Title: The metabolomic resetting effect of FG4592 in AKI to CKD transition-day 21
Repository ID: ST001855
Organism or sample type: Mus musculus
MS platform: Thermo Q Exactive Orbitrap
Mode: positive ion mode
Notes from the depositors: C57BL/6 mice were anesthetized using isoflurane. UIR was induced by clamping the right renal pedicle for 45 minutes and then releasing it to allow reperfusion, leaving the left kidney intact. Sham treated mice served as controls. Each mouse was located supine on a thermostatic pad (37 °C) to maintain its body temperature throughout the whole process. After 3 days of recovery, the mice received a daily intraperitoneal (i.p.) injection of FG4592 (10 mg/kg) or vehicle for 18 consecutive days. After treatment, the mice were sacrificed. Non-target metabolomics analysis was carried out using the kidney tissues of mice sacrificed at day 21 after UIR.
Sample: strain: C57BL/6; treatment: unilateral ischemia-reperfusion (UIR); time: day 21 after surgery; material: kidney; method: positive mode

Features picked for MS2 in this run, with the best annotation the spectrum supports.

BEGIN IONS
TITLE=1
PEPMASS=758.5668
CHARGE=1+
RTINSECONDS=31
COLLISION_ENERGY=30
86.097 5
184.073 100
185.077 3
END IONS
PC 34:2, C42H80NO8P, [M+H]+; phosphatidylcholine by its class-specific fragments.
Peak assignments: 184.073: C5H15NO4P+; 86.097: C5H12N+

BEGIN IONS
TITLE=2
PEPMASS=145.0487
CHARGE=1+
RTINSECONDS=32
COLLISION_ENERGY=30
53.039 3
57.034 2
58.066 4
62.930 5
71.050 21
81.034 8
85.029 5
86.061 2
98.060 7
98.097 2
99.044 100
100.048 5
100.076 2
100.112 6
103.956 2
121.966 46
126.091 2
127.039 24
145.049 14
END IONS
Ion formula C6H9O4+; adduct and structure open.
Peak assignments: 145.049: precursor; 127.039: C6H7O3+; 99.044: C5H7O2+; 85.029: C4H5O2+; 81.034: C5H5O+; 71.050: C4H7O+

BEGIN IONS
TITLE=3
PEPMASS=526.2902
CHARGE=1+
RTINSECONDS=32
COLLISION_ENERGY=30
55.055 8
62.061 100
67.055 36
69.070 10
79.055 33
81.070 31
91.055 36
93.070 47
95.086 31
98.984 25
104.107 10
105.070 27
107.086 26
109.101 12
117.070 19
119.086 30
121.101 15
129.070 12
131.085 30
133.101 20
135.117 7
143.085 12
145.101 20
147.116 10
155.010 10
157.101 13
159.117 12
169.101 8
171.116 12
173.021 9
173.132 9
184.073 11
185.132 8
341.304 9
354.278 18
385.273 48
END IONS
Ion formula C27H45NO7P+; adduct and structure open. Class: Glycerophospholipids.
Peak assignments: 341.304: C21H41O3+; 185.132: C14H17+; 184.073: C5H15NO4P+; 173.132: C13H17+; 173.021: C3H10O6P+; 171.116: C13H15+; 169.101: C13H13+; 159.117: C12H15+; 157.101: C12H13+; 155.010: C3H8O5P+; 147.116: C11H15+; 145.101: C11H13+; 143.085: C11H11+; 135.117: C10H15+; 133.101: C10H13+; 131.085: C10H11+; 129.070: C10H9+; 121.101: C9H13+; 119.086: C9H11+; 117.070: C9H9+; 109.101: C8H13+; 107.086: C8H11+; 105.070: C8H9+; 104.107: C5H14NO+; 98.984: H4O4P+; 95.086: C7H11+; 93.070: C7H9+; 91.055: C7H7+; 81.070: C6H9+; 79.055: C6H7+; 69.070: C5H9+; 67.055: C5H7+; 62.061: C2H8NO+; 55.055: C4H7+

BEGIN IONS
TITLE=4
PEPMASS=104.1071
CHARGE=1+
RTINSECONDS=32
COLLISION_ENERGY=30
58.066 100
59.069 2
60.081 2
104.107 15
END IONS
Ion formula C5H14NO+; adduct and structure open. Class: Organonitrogen compounds. May be an in-source fragment.
Peak assignments: 104.107: precursor; 58.066: C3H8N+

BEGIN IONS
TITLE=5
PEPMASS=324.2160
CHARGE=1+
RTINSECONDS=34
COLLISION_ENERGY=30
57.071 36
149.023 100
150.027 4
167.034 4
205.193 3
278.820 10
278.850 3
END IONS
C18H30NO4+; most likely C18H26O4 as [M+NH4]+. No structure assigned. Class: Benzene and substituted derivatives.
Peak assignments: 149.023: C8H5O3+; 57.071: C4H9+

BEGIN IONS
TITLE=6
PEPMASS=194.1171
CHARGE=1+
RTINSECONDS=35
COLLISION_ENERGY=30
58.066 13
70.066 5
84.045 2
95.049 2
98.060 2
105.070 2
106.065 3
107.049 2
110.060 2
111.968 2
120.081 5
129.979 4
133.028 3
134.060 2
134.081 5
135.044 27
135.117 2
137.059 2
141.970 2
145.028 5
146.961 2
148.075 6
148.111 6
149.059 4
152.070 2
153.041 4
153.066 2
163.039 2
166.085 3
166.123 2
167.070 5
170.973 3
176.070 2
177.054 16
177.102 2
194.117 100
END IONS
Ion formula C11H16NO2+; adduct and structure open.
Peak assignments: 194.117: precursor; 166.123: C10H16NO+; 152.070: C8H10NO2+; 149.059: C9H9O2+; 148.111: C10H14N+; 148.075: C9H10NO+; 137.059: C8H9O2+; 135.117: C10H15+; 135.044: C8H7O2+; 134.060: C8H8NO+; 120.081: C8H10N+; 110.060: C6H8NO+; 107.049: C7H7O+; 106.065: C7H8N+; 105.070: C8H9+; 98.060: C5H8NO+; 95.049: C6H7O+; 84.045: C4H6NO+; 70.066: C4H8N+; 58.066: C3H8N+

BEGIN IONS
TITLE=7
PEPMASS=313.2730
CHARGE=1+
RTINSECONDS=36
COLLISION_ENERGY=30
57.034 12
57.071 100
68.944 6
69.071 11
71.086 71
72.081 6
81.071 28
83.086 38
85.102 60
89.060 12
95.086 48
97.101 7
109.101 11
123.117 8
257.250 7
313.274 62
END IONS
[M+H-H2O]+ of MG 16:0, C19H38O4.
Peak assignments: 313.274: precursor; 123.117: C9H15+; 109.101: C8H13+; 97.101: C7H13+; 95.086: C7H11+; 85.102: C6H13+; 83.086: C6H11+; 81.071: C6H9+; 71.086: C5H11+; 69.071: C5H9+; 57.071: C4H9+; 57.034: C3H5O+

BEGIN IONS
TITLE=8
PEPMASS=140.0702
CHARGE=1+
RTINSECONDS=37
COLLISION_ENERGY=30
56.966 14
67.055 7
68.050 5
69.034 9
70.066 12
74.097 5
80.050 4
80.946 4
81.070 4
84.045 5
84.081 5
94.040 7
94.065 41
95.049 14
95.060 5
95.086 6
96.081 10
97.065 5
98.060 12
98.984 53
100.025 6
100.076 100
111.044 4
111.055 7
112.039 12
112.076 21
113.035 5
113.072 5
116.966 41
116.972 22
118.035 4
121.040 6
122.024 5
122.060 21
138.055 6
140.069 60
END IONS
Ion formula C7H10NO2+; adduct and structure open.
Peak assignments: 140.069: precursor; 122.060: C7H8NO+; 112.076: C6H10NO+; 112.039: C5H6NO2+; 111.044: C6H7O2+; 98.060: C5H8NO+; 97.065: C6H9O+; 96.081: C6H10N+; 95.049: C6H7O+; 94.065: C6H8N+; 84.081: C5H10N+; 84.045: C4H6NO+; 70.066: C4H8N+; 69.034: C4H5O+; 68.050: C4H6N+; 67.055: C5H7+

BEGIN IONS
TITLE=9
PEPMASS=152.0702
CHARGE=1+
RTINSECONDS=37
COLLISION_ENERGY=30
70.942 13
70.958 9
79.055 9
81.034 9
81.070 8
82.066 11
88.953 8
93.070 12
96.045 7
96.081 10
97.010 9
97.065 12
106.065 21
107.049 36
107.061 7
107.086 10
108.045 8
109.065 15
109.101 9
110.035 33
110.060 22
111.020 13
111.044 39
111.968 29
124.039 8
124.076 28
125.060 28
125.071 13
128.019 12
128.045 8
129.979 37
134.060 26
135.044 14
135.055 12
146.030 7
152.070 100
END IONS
Ion formula C8H10NO2+; adduct and structure open.
Peak assignments: 152.070: precursor; 135.044: C8H7O2+; 134.060: C8H8NO+; 125.060: C7H9O2+; 124.076: C7H10NO+; 124.039: C6H6NO2+; 111.044: C6H7O2+; 110.060: C6H8NO+; 109.065: C7H9O+; 108.045: C6H6NO+; 107.049: C7H7O+; 106.065: C7H8N+; 97.065: C6H9O+; 96.081: C6H10N+; 96.045: C5H6NO+; 93.070: C7H9+; 82.066: C5H8N+; 81.070: C6H9+; 81.034: C5H5O+; 79.055: C6H7+

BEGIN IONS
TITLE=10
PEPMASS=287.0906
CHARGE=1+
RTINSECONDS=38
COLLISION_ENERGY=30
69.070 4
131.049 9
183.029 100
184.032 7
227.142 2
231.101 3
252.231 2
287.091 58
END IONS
C16H15O5+; most likely C16H14O5 as [M+H]+. No structure assigned.
Peak assignments: 287.091: precursor; 183.029: C8H7O5+; 131.049: C9H7O+

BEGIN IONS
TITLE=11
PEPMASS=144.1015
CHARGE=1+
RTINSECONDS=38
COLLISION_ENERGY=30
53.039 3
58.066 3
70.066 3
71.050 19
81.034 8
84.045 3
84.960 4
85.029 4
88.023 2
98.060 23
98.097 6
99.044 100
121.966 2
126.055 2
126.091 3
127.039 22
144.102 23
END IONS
Ion formula C7H14NO2+; adduct and structure open.
Peak assignments: 144.102: precursor; 99.044: C5H7O2+; 98.097: C6H12N+; 98.060: C5H8NO+; 81.034: C5H5O+; 71.050: C4H7O+

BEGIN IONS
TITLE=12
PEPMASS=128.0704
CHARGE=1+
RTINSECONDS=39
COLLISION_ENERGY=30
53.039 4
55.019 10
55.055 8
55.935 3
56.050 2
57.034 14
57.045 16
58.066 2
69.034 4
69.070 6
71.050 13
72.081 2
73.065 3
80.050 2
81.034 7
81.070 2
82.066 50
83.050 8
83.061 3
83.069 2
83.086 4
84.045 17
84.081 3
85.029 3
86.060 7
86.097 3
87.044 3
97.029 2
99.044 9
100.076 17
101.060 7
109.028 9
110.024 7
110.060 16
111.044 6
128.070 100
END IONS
Ion formula C6H10NO2+; adduct and structure open.
Peak assignments: 128.070: precursor; 111.044: C6H7O2+; 110.060: C6H8NO+; 101.060: C5H9O2+; 100.076: C5H10NO+; 99.044: C5H7O2+; 97.029: C5H5O2+; 87.044: C4H7O2+; 86.060: C4H8NO+; 85.029: C4H5O2+; 84.081: C5H10N+; 84.045: C4H6NO+; 83.050: C5H7O+; 82.066: C5H8N+; 81.034: C5H5O+; 73.065: C4H9O+; 72.081: C4H10N+; 71.050: C4H7O+; 69.070: C5H9+; 69.034: C4H5O+; 57.034: C3H5O+; 56.050: C3H6N+; 55.055: C4H7+; 55.019: C3H3O+; 53.039: C4H5+

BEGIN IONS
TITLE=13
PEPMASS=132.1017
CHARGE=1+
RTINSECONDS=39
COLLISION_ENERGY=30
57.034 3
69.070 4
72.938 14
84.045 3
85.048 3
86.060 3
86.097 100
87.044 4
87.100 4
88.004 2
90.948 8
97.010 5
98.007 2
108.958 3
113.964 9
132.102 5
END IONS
C6H14NO2+; most likely C6H13NO2 as [M+H]+. No structure assigned.
Possible structures for C6H13NO2 [M+H]+ (probability): Leucine, CC(C)CC(N)C(=O)O (26%); Isoleucine, CCC(C)C(N)C(=O)O (14%); something else (60%)
Peak assignments: 132.102: precursor; 86.097: C5H12N+

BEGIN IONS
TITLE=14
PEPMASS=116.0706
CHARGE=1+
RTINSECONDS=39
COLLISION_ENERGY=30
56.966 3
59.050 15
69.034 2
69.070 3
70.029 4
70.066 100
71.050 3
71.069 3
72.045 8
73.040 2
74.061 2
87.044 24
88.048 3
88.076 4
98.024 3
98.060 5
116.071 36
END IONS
Ion formula C5H10NO2+; adduct and structure open. Class: Carboxylic acids and derivatives.
Peak assignments: 116.071: precursor; 98.060: C5H8NO+; 87.044: C4H7O2+; 72.045: C3H6NO+; 70.066: C4H8N+; 59.050: C3H7O+

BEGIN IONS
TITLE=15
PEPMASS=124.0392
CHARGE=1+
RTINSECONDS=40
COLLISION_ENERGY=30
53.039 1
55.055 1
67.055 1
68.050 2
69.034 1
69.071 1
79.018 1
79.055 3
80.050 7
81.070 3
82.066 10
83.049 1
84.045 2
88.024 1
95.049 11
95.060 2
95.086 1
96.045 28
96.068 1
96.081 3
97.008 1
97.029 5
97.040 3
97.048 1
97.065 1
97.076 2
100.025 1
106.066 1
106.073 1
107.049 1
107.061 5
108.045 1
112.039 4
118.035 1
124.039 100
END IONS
Ion formula C6H6NO2+; adduct and structure open.
Possible structures for C6H5NO2 [M+H]+ (probability): nicotinic acid, O=C(O)c1cccnc1 (30%); something else (70%)
Peak assignments: 124.039: precursor; 97.029: C5H5O2+; 96.045: C5H6NO+; 80.050: C5H6N+; 68.050: C4H6N+

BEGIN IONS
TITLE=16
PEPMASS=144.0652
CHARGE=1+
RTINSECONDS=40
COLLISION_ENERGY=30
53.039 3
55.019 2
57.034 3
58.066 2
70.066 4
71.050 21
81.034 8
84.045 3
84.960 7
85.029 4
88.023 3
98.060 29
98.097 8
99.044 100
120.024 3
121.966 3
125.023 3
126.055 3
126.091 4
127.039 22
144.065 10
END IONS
Ion formula C6H10NO3+; adduct and structure open.
Peak assignments: 144.065: precursor; 127.039: C6H7O3+; 99.044: C5H7O2+; 81.034: C5H5O+; 71.050: C4H7O+

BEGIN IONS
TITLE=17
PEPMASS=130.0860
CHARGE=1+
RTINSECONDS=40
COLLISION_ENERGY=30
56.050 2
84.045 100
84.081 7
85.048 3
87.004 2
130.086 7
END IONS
Ion formula C6H12NO2+; adduct and structure open.
Peak assignments: 130.086: precursor; 84.081: C5H10N+; 84.045: C4H6NO+

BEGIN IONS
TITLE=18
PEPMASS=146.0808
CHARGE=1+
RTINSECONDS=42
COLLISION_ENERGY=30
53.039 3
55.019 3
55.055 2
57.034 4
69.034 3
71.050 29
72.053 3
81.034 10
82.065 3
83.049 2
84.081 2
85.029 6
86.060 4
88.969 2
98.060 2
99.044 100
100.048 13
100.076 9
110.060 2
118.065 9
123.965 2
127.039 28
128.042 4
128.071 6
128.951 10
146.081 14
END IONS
Ion formula C6H12NO3+; adduct and structure open.
Peak assignments: 146.081: precursor; 128.071: C6H10NO2+; 100.076: C5H10NO+; 99.044: C5H7O2+; 85.029: C4H5O2+; 81.034: C5H5O+; 71.050: C4H7O+
